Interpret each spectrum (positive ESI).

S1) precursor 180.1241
# big peaks (above 30% of base peak)
180.124 [C8H14N5+ precursor], 139.098 [C6H11N4+ (C2H3N lost)]
# mid-size peaks (10-30%)
113.964, 112.087 [C5H10N3+ (C3H4N2 lost)], 97.077 [C5H9N2+ (C3H5N3 lost)], 137.082 [C6H9N4+ (C2H5N lost)], 138.103 [C7H12N3+ (CH2N2 lost)]
# small peaks (below 10%)
163.098 [C8H11N4+ (NH3 lost)], 153.113 [C7H13N4+ (HCN lost)], 122.072 [C6H8N3+ (C2H6N2 lost)], 138.085, 70.066 [C4H8N+], 94.066 [C6H8N+ (C2H6N4 lost)], 126.078
Annotation: Composition C8H14N5+; not identified further. tR 17.6 min.

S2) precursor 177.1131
# big peaks (above 30% of base peak)
177.114 [C9H13N4+ precursor], 136.087 [C7H10N3+ (C2H3N lost)]
# mid-size peaks (10-30%)
95.061 [C5H7N2+ (C4H6N2 lost)], 137.095 [C7H11N3+•], 134.071 [C7H8N3+ (C2H5N lost)], 150.103 [C8H12N3+ (HCN lost)]
# small peaks (below 10%)
160.087 [C9H10N3+ (NH3 lost)], 109.077 [C6H9N2+ (C3H4N2 lost)], 122.072 [C6H8N3+ (C3H5N lost)], 136.051, 135.092 [C8H11N2+ (CH2N2 lost)], 135.067 [C6H7N4+ (C3H6 lost)], 108.056 [C5H6N3+ (C4H7N lost)], 68.050 [C4H6N+]
Annotation: Composition C9H13N4+; not identified further. tR 17.6 min.

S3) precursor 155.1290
# big peaks (above 30% of base peak)
155.129 [C7H15N4+ precursor], 114.103 [C5H12N3+ (C2H3N lost)]
# mid-size peaks (10-30%)
113.964, 72.081 [C4H10N+ (C3H5N3 lost)], 112.087 [C5H10N3+ (C2H5N lost)]
# small peaks (below 10%)
138.103 [C7H12N3+ (NH3 lost)], 98.072 [C4H8N3+ (C3H7N lost)], 72.938, 91.001, 97.076 [C5H9N2+ (C2H6N2 lost)], 131.974, 114.017, 110.072 [C5H8N3+ (C2H7N lost)], 113.108 [C6H13N2+ (CH2N2 lost)]
Annotation: Composition C7H15N4+; not identified further. tR 17.7 min.

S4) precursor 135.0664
# big peaks (above 30% of base peak)
135.067 [C6H7N4+ precursor]
# mid-size peaks (10-30%)
93.045 [C5H5N2+ (CH2N2 lost)]
# small peaks (below 10%)
108.056 [C5H6N3+ (HCN lost)], 67.030 [C3H3N2+ (C3H4N2 lost)], 94.053 [C5H6N2+•], 90.876, 108.069, 95.061 [C5H7N2+ (CN2 lost)], 108.857, 52.971, 95.073, 107.118, 53.931, 91.001
Annotation: Likely formula C6H6N4 ([M+H]+, ion C6H7N4+). tR 17.7 min.
Ranked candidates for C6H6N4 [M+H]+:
- 6,7-dihydropteridine, c1ncc2c(n1)=NCCN=2 (0.16)
- [1,2,4]triazolo[4,3-a]pyridin-3-amine, Nc1nnc2ccccn12 (0.14)
- 7aH-imidazo[4,5-b]pyridin-2-amine, NC1=NC2C=CC=NC2=N1 (0.07)
- something else (0.63)

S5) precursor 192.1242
# big peaks (above 30% of base peak)
192.124 [C9H14N5+ precursor]
# mid-size peaks (10-30%)
151.098 [C7H11N4+ (C2H3N lost)], 110.072 [C5H8N3+ (C4H6N2 lost)], 96.996, 175.098 [C9H11N4+ (NH3 lost)], 150.103 [C8H12N3+ (CH2N2 lost)], 149.082 [C7H9N4+ (C2H5N lost)]
# small peaks (below 10%)
111.080, 109.076 [C6H9N2+ (C3H5N3 lost)], 72.045, 150.022, 165.114 [C8H13N4+ (HCN lost)], 112.087 [C5H10N3+ (C4H4N2 lost)], 124.087 [C6H10N3+ (C3H4N2 lost)]
Annotation: Composition C9H14N5+; not identified further. tR 17.7 min.

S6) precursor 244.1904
# big peaks (above 30% of base peak)
81.070 [C6H9+], 163.148 [C12H19+ (CH7NO3 lost)], 83.086 [C6H11+], 181.159 [C12H21O+ (CH5NO2 lost)], 95.086 [C7H11+], 226.180 [C13H24NO2+ (H2O lost)], 209.153 [C13H21O2+ (H2O + NH3 lost)], 97.102 [C7H13+], 67.055 [C5H7+], 93.070 [C7H9+], 107.086 [C8H11+], 69.071 [C5H9+], 121.101 [C9H13+], 173.133 [C13H17+ (H9NO3 lost)]
Annotation: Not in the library, but it fragments like Brassylic acid (O=C(O)CCCCCCCCCCCC(=O)O) offset by -0.9840 = +HN -O. Ion C13H26NO3+, neutral C13H25NO3. Suggests O replaced by NH (such as acid to amide). The formula is firmer than the structure. tR 17.7 min.

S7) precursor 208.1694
# big peaks (above 30% of base peak)
173.132 [C13H17+ (H2O + NH3 lost)], 191.143 [C13H19O+ (NH3 lost)], 208.169 [C13H22NO+ precursor], 81.070 [C6H9+]
# mid-size peaks (10-30%)
107.086 [C8H11+], 95.086 [C7H11+], 149.133 [C11H17+ (C2H5NO lost)], 163.148 [C12H19+ (CH3NO lost)], 131.086 [C10H11+ (C3H11NO lost)], 93.070 [C7H9+], 67.055 [C5H7+], 147.117 [C11H15+ (C2H7NO lost)]
# small peaks (below 10%)
165.114, 180.175 [C12H22N+ (CO lost)]
Annotation: Composition C13H22NO+; not identified further. tR 17.7 min.

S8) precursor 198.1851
# big peaks (above 30% of base peak)
198.185 [C12H24NO+ precursor], 163.148 [C12H19+ (H2O + NH3 lost)], 83.086 [C6H11+], 181.159 [C12H21O+ (NH3 lost)], 97.102 [C7H13+]
# mid-size peaks (10-30%)
115.964, 69.071 [C5H9+], 114.092 [C6H12NO+ (C6H12 lost)], 100.076 [C5H10NO+ (C7H14 lost)], 81.070 [C6H9+], 107.086 [C8H11+ (C4H13NO lost)], 55.055 [C4H7+], 95.086 [C7H11+], 57.071 [C4H9+]
Annotation: Composition C12H24NO+; not identified further. tR 17.8 min.

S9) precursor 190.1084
# big peaks (above 30% of base peak)
190.109 [C9H12N5+ precursor], 149.082 [C7H9N4+ (C2H3N lost)]
# mid-size peaks (10-30%)
150.090 [C7H10N4+•], 173.082 [C9H9N4+ (NH3 lost)], 122.071 [C6H8N3+ (C3H4N2 lost)], 163.098 [C8H11N4+ (HCN lost)], 167.055, 148.087 [C8H10N3+ (CH2N2 lost)]
# small peaks (below 10%)
121.966, 147.067 [C7H7N4+ (C2H5N lost)], 110.072 [C5H8N3+ (C4H4N2 lost)], 108.056 [C5H6N3+ (C4H6N2 lost)], 149.045, 167.006
Annotation: Best ion formula, uncertain: C9H12N5+. tR 17.8 min.

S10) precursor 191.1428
# big peaks (above 30% of base peak)
191.143 [C13H19O+ precursor], 173.133 [C13H17+ (H2O lost)]
# mid-size peaks (10-30%)
131.086 [C10H11+ (C3H8O lost)], 107.086 [C8H11+ (C5H8O lost)], 147.117 [C11H15+ (C2H4O lost)], 93.070 [C7H9+ (C6H10O lost)]
# small peaks (below 10%)
71.061, 81.070 [C6H9+], 95.086 [C7H11+ (C6H8O lost)], 173.074, 145.101 [C11H13+ (C2H6O lost)], 163.148 [C12H19+ (CO lost)], 79.055 [C6H7+], 91.055 [C7H7+]
Annotation: Composition C13H19O+; not identified further. Co-elutes with S7, which gives this ion as a fragment: possibly formed in the source. tR 17.8 min.

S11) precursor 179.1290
# big peaks (above 30% of base peak)
137.082 [C6H9N4+ (C3H6 lost)], 179.129 [C9H15N4+ precursor]
# mid-size peaks (10-30%)
155.975, 95.061 [C5H7N2+ (C4H8N2 lost)], 138.103 [C7H12N3+ (C2H3N lost)], 136.087 [C7H10N3+ (C2H5N lost)]
# small peaks (below 10%)
128.951, 162.103 [C9H12N3+ (NH3 lost)], 110.072 [C5H8N3+ (C4H7N lost)], 138.066, 137.964, 161.082, 97.076 [C5H9N2+ (C4H6N2 lost)], 120.056 [C6H6N3+ (C3H9N lost)]
Annotation: Composition C9H15N4+; not identified further. tR 17.8 min.

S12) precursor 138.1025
# big peaks (above 30% of base peak)
138.103 [C7H12N3+ precursor]
# mid-size peaks (10-30%)
97.077 [C5H9N2+ (C2H3N lost)], 121.076 [C7H9N2+ (NH3 lost)]
# small peaks (below 10%)
95.061 [C5H7N2+ (C2H5N lost)], 56.050 [C3H6N+ (C4H6N2 lost)], 111.056, 83.061 [C4H7N2+ (C3H5N lost)], 70.066 [C4H8N+ (C3H4N2 lost)], 80.050 [C5H6N+ (C2H6N2 lost)], 120.056, 82.066 [C5H8N+ (C2H4N2 lost)], 94.066 [C6H8N+ (CH4N2 lost)], 96.081 [C6H10N+ (CH2N2 lost)], 128.951
Annotation: Composition C7H12N3+; not identified further. tR 17.8 min.

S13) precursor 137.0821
# big peaks (above 30% of base peak)
137.082 [C6H9N4+ precursor]
# mid-size peaks (10-30%)
110.072 [C5H8N3+ (HCN lost)], 96.056 [C4H6N3+ (C2H3N lost)]
# small peaks (below 10%)
95.061 [C5H7N2+ (CH2N2 lost)], 97.064, 69.045 [C3H5N2+ (C3H4N2 lost)], 68.050 [C4H6N+ (C2H3N3 lost)], 81.045 [C4H5N2+ (C2H4N2 lost)], 70.066 [C4H8N+ (C2HN3 lost)], 84.056 [C3H6N3+ (C3H3N lost)], 120.056 [C6H6N3+ (NH3 lost)], 97.067, 96.081, 94.065
Annotation: Composition C6H9N4+; not identified further. tR 17.8 min.

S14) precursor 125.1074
# big peaks (above 30% of base peak)
125.108 [C7H13N2+ precursor]
# mid-size peaks (10-30%)
82.066 [C5H8N+ (C2H5N lost)], 83.061 [C4H7N2+ (C3H6 lost)], 84.081 [C5H10N+ (C2H3N lost)], 108.081 [C7H10N+ (NH3 lost)], 97.076 [C5H9N2+ (C2H4 lost)]
# small peaks (below 10%)
56.050 [C3H6N+ (C4H7N lost)], 108.064, 70.066 [C4H8N+ (C3H5N lost)], 84.064, 84.045, 68.050 [C4H6N+ (C3H7N lost)], 83.074, 110.084
Annotation: Composition C7H13N2+; not identified further. tR 17.8 min.

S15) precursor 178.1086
# big peaks (above 30% of base peak)
178.109 [C8H12N5+ precursor], 137.082 [C6H9N4+ (C2H3N lost)], 136.087 [C7H10N3+ (CH2N2 lost)]
# mid-size peaks (10-30%)
110.072 [C5H8N3+ (C3H4N2 lost)], 161.082 [C8H9N4+ (NH3 lost)], 95.061 [C5H7N2+ (C3H5N3 lost)]
# small peaks (below 10%)
96.056 [C4H6N3+ (C4H6N2 lost)], 135.067 [C6H7N4+ (C2H5N lost)], 112.087 [C5H10N3+ (C3H2N2 lost)], 111.092 [C6H11N2+ (C2HN3 lost)], 151.098 [C7H11N4+ (HCN lost)], 109.076 [C6H9N2+ (C2H3N3 lost)], 111.079, 68.050 [C4H6N+]
Annotation: Composition C8H12N5+; not identified further. tR 17.8 min.

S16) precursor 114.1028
# big peaks (above 30% of base peak)
114.103 [C5H12N3+ precursor]
# mid-size peaks (10-30%)
72.081 [C4H10N+ (CH2N2 lost)], 97.076 [C5H9N2+ (NH3 lost)]
# small peaks (below 10%)
70.066 [C4H8N+ (CH4N2 lost)], 91.001, 84.064, 73.047, 91.058, 71.061 [C3H7N2+ (C2H5N lost)], 74.048, 55.055 [C4H7+ (CH5N3 lost)], 56.050 [C3H6N+ (C2H6N2 lost)], 96.081, 59.061 [C2H7N2+ (C3H5N lost)]
Annotation: Composition C5H12N3+; not identified further. tR 17.8 min.

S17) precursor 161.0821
# big peaks (above 30% of base peak)
161.082 [C8H9N4+ precursor], 120.056 [C6H6N3+ (C2H3N lost)], 134.071 [C7H8N3+ (HCN lost)]
# mid-size peaks (10-30%)
121.064 [C6H7N3+•]
# small peaks (below 10%)
93.045 [C5H5N2+ (C3H4N2 lost)], 138.066, 144.056 [C8H6N3+ (NH3 lost)], 107.061 [C6H7N2+ (C2H2N2 lost)], 130.967, 82.053, 119.957
Annotation: Composition C8H9N4+; not identified further. tR 17.9 min.

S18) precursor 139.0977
# big peaks (above 30% of base peak)
139.098 [C6H11N4+ precursor]
# mid-size peaks (10-30%)
122.072 [C6H8N3+ (NH3 lost)], 97.076 [C5H9N2+ (CH2N2 lost)]
# small peaks (below 10%)
96.081, 96.056 [C4H6N3+ (C2H5N lost)], 98.071 [C4H8N3+ (C2H3N lost)], 94.066, 70.066 [C4H8N+ (C2H3N3 lost)], 113.964, 122.096, 112.087 [C5H10N3+ (HCN lost)], 56.050 [C3H6N+ (C3H5N3 lost)], 85.051, 97.064
Annotation: Composition C6H11N4+; not identified further. tR 17.9 min.
Ranked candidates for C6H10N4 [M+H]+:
- 4,6-dimethylpyrimidine-2,5-diamine, Cc1nc(N)nc(C)c1N (0.23)
- something else (0.77)

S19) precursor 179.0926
# big peaks (above 30% of base peak)
137.082 [C6H9N4+ (C2H2O lost)], 179.093 [C8H11N4O+ precursor]
# mid-size peaks (10-30%)
155.975, 95.061 [C5H7N2+ (C3H4N2O lost)], 128.951
# small peaks (below 10%)
138.103, 136.087 [C7H10N3+ (HNCO lost)], 137.964, 162.103, 110.072 [C5H8N3+ (C3H3NO lost)], 138.066 [C6H8N3O+ (C2H3N lost)], 97.040 [C4H5N2O+ (C4H6N2 lost)], 120.056 [C6H6N3+ (C2H5NO lost)]
Annotation: Composition C8H11N4O+; not identified further. tR 17.9 min.

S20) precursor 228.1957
# big peaks (above 30% of base peak)
95.086 [C7H11+], 175.148 [C13H19+ (2 H2O + NH3 lost)], 109.102 [C8H13+], 193.159 [C13H21O+ (H2O + NH3 lost)], 83.086 [C6H11+], 81.070 [C6H9+], 97.102 [C7H13+]
# mid-size peaks (10-30%)
67.055 [C5H7+], 133.101 [C10H13+ (C3H13NO2 lost)], 228.196 [C13H26NO2+ precursor], 69.071 [C5H9+], 119.086 [C9H11+], 211.169 [C13H23O2+ (NH3 lost)], 151.148 [C11H19+ (C2H7NO2 lost)]
Annotation: Composition C13H26NO2+; not identified further. Class: Fatty Acyls. tR 17.9 min.

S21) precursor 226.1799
# big peaks (above 30% of base peak)
173.133 [C13H17+ (2 H2O + NH3 lost)], 226.180 [C13H24NO2+ precursor], 81.070 [C6H9+], 95.086 [C7H11+], 107.086 [C8H11+], 163.148 [C12H19+ (CH5NO2 lost)], 209.153 [C13H21O2+ (NH3 lost)]
# mid-size peaks (10-30%)
131.086 [C10H11+ (C3H13NO2 lost)], 191.143 [C13H19O+ (H2O + NH3 lost)], 67.055 [C5H7+], 93.070 [C7H9+], 149.133 [C11H17+ (C2H7NO2 lost)], 180.175 [C12H22N+ (CH2O2 lost)], 121.101 [C9H13+]
Annotation: Composition C13H24NO2+; not identified further. tR 17.9 min.

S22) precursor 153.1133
# big peaks (above 30% of base peak)
153.114 [C7H13N4+ precursor], 112.087 [C5H10N3+ (C2H3N lost)], 89.003
# mid-size peaks (10-30%)
112.018, 111.092 [C6H11N2+ (CH2N2 lost)], 110.072 [C5H8N3+ (C2H5N lost)], 136.087 [C7H10N3+ (NH3 lost)], 70.066 [C4H8N+ (C3H5N3 lost)], 79.997, 85.077 [C4H9N2+ (C3H4N2 lost)]
# small peaks (below 10%)
95.061 [C5H7N2+ (C2H6N2 lost)], 111.079, 88.005, 98.008
Annotation: Composition C7H13N4+; not identified further. tR 18.0 min.

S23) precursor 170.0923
# big peaks (above 30% of base peak)
124.087 [C6H10N3+ (CH2O2 lost)], 59.061 [C2H7N2+], 83.061 [C4H7N2+ (C3H5NO2 lost)], 98.072 [C4H8N3+ (C3H4O2 lost)]
# mid-size peaks (10-30%)
170.092 [C7H12N3O2+ precursor], 125.071 [C6H9N2O+ (CH3NO lost)], 142.097 [C6H12N3O+ (CO lost)], 111.092 [C6H11N2+ (CHNO2 lost)], 153.128, 99.092 [C5H11N2+ (C2HNO2 lost)], 100.087 [C4H10N3+ (C3H2O2 lost)], 69.071 [C5H9+]
# small peaks (below 10%)
84.045 [C4H6NO+ (C3H6N2O lost)], 112.095
Annotation: Composition C7H12N3O2+; not identified further. tR 18.0 min.

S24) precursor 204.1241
# big peaks (above 30% of base peak)
204.124 [C10H14N5+ precursor], 163.098 [C8H11N4+ (C2H3N lost)]
# mid-size peaks (10-30%)
187.098 [C10H11N4+ (NH3 lost)], 122.072 [C6H8N3+ (C4H6N2 lost)], 162.103 [C9H12N3+ (CH2N2 lost)], 164.106 [C8H12N4+•], 136.087 [C7H10N3+ (C3H4N2 lost)], 121.076 [C7H9N2+ (C3H5N3 lost)], 112.967
# small peaks (below 10%)
161.082 [C8H9N4+ (C2H5N lost)], 162.077 [C7H8N5+ (C3H6 lost)], 110.072 [C5H8N3+ (C5H6N2 lost)], 146.071 [C8H8N3+ (C2H6N2 lost)], 177.114
Annotation: Composition C10H14N5+; not identified further. tR 18.0 min.

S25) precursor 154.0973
# big peaks (above 30% of base peak)
111.092 [C6H11N2+ (HNCO lost)], 154.098 [C7H12N3O+ precursor], 112.087 [C5H10N3+ (C2H2O lost)], 90.001, 113.017, 113.091, 113.071 [C5H9N2O+ (C2H3N lost)]
# mid-size peaks (10-30%)
70.066 [C4H8N+ (C3H4N2O lost)], 60.045 [C2H6NO+ (C5H6N2 lost)], 137.107, 83.061 [C4H7N2+ (C3H5NO lost)], 136.087 [C7H10N3+ (H2O lost)], 95.061 [C5H7N2+ (C2H5NO lost)], 72.045 [C3H6NO+ (C4H6N2 lost)]
Annotation: Composition C7H12N3O+; not identified further. tR 18.0 min.

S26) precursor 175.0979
# big peaks (above 30% of base peak)
175.098 [C9H11N4+ precursor], 134.071 [C7H8N3+ (C2H3N lost)]
# mid-size peaks (10-30%)
148.087 [C8H10N3+ (HCN lost)], 135.079 [C7H9N3+•], 157.043, 93.045 [C5H5N2+ (C4H6N2 lost)]
# small peaks (below 10%)
107.061 [C6H7N2+ (C3H4N2 lost)], 83.061 [C4H7N2+ (C5H4N2 lost)], 158.072 [C9H8N3+ (NH3 lost)], 95.061 [C5H7N2+ (C4H4N2 lost)], 132.056 [C7H6N3+ (C2H5N lost)], 69.045 [C3H5N2+], 122.071 [C6H8N3+ (C3H3N lost)], 121.076 [C7H9N2+ (C2H2N2 lost)]
Annotation: Composition C9H11N4+; not identified further. tR 18.0 min.

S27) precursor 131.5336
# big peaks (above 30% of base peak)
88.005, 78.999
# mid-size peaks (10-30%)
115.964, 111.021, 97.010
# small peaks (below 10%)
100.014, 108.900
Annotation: Unknown. tR 18.1 min.

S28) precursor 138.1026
# big peaks (above 30% of base peak)
138.103 [C7H12N3+ precursor]
# mid-size peaks (10-30%)
97.077 [C5H9N2+ (C2H3N lost)], 121.076 [C7H9N2+ (NH3 lost)]
# small peaks (below 10%)
95.061 [C5H7N2+ (C2H5N lost)], 56.050 [C3H6N+ (C4H6N2 lost)], 111.056, 70.066 [C4H8N+ (C3H4N2 lost)], 83.061 [C4H7N2+ (C3H5N lost)], 128.951, 94.066 [C6H8N+ (CH4N2 lost)], 120.056, 110.072 [C5H8N3+ (C2H4 lost)], 111.092 [C6H11N2+ (HCN lost)], 82.066 [C5H8N+ (C2H4N2 lost)]
Annotation: Composition C7H12N3+; not identified further. tR 18.2 min.

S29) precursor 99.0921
# big peaks (above 30% of base peak)
56.050 [C3H6N+ (C2H5N lost)], 82.066 [C5H8N+ (NH3 lost)], 99.092 [C5H11N2+ precursor], 72.045
# mid-size peaks (10-30%)
58.029, 58.066 [C3H8N+ (C2H3N lost)], 81.045, 57.045 [C2H5N2+ (C3H6 lost)]
# small peaks (below 10%)
70.066 [C4H8N+ (CH3N lost)], 54.035 [C3H4N+ (C2H7N lost)], 71.061 [C3H7N2+ (C2H4 lost)]
Annotation: Composition C5H11N2+; not identified further. tR 18.2 min.

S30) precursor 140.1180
# big peaks (above 30% of base peak)
98.072 [C4H8N3+ (C3H6 lost)], 122.072
# mid-size peaks (10-30%)
140.118 [C7H14N3+ precursor], 116.972
# small peaks (below 10%)
99.056
Annotation: Composition C7H14N3+; not identified further. tR 18.2 min.

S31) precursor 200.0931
# big peaks (above 30% of base peak)
200.093 [C10H10N5+ precursor], 159.067 [C8H7N4+ (C2H3N lost)], 118.040 [C6H4N3+ (C4H6N2 lost)], 160.074 [C8H8N4+•]
# mid-size peaks (10-30%)
173.082 [C9H9N4+ (HCN lost)], 66.034 [C4H4N+], 136.051, 132.056 [C7H6N3+ (C3H4N2 lost)], 70.066
# small peaks (below 10%)
117.960, 177.009, 128.951, 74.097, 146.071 [C8H8N3+ (C2H2N2 lost)]
Annotation: Composition C10H10N5+; not identified further. tR 18.2 min.

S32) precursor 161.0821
# big peaks (above 30% of base peak)
161.082 [C8H9N4+ precursor], 120.056 [C6H6N3+ (C2H3N lost)]
# mid-size peaks (10-30%)
134.071 [C7H8N3+ (HCN lost)], 121.064 [C6H7N3+•]
# small peaks (below 10%)
93.045 [C5H5N2+ (C3H4N2 lost)], 138.066, 107.061, 144.056, 79.030 [C4H3N2+ (C4H6N2 lost)], 119.061 [C7H7N2+ (CH2N2 lost)]
Annotation: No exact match. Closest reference: a known compound, CCc1noc(C2CN=CNC2)n1 ([M+H-H2O]+ 163.0978), shifted by -2.0157 (-H2). Ion formula C8H9N4+. The formula is firmer than the structure. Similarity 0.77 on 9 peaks. tR 18.2 min.

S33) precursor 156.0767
# big peaks (above 30% of base peak)
110.072 [C5H8N3+ (CH2O2 lost)], 69.045 [C3H5N2+ (C3H5NO2 lost)]
# mid-size peaks (10-30%)
84.056 [C3H6N3+ (C3H4O2 lost)], 98.097
# small peaks (below 10%)
114.067 [C4H8N3O+ (C2H2O lost)], 97.076 [C5H9N2+ (CHNO2 lost)], 72.081 [C4H10N+ (C2N2O2 lost)], 85.040 [C3H5N2O+ (C3H5NO lost)], 112.087 [C5H10N3+ (CO2 lost)], 139.123, 156.077 [C6H10N3O2+ precursor], 59.061 [C2H7N2+ (C4H3NO2 lost)], 68.050 [C4H6N+ (C2H4N2O2 lost)], 113.071 [C5H9N2O+ (HNCO lost)]
Annotation: Likely formula C6H9N3O2 ([M+H]+, ion C6H10N3O2+). tR 18.2 min.
Ranked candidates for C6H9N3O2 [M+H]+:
- histidine, NC(Cc1c[nH]cn1)C(=O)O (0.13)
- 3-(1-Pyrazolyl)-alanine, NC(Cn1cccn1)C(=O)O (0.07)
- 2-(pyrazol-1-ylamino)propanoic acid, CC(Nn1cccn1)C(=O)O (0.07)
- something else (0.73)

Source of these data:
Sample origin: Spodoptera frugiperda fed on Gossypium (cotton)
Instrument: Q Exactive
Preparation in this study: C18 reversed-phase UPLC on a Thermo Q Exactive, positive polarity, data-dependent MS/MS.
Sample: method: C18 reversed phase UPLC, positive mode, Q Exactive; material: larval midgut content
Title: Massive Cotton pos gutcontent faeces
